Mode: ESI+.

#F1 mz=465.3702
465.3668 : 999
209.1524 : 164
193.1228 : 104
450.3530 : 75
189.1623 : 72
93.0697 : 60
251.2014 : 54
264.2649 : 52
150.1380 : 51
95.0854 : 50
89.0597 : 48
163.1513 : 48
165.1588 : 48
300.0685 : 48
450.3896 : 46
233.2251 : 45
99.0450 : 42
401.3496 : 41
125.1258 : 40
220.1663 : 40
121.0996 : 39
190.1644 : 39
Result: Ion formula C30H50NaO2+; adduct and structure open. This ion alone may not settle the call. (p = 0.94). RT = 526 s.
Peak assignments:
- 465.3668 = C30H50NaO2+ precursor
- 251.2014 = C16H27O2+
- 193.1228 = C12H17O2+
- 99.0450 = C5H7O2+
- 95.0854 = C7H11+
- 93.0697 = C7H9+

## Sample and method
Organism: Homo sapiens
Instrument: maXis
Preparation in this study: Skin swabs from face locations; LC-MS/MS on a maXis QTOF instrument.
Treatment: Colgate facial cleanser
Time: day 14, 0 hours after use
Material: facial skin swab
Title: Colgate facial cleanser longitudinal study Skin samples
Keywords: Facial cleanser, skin, temporal
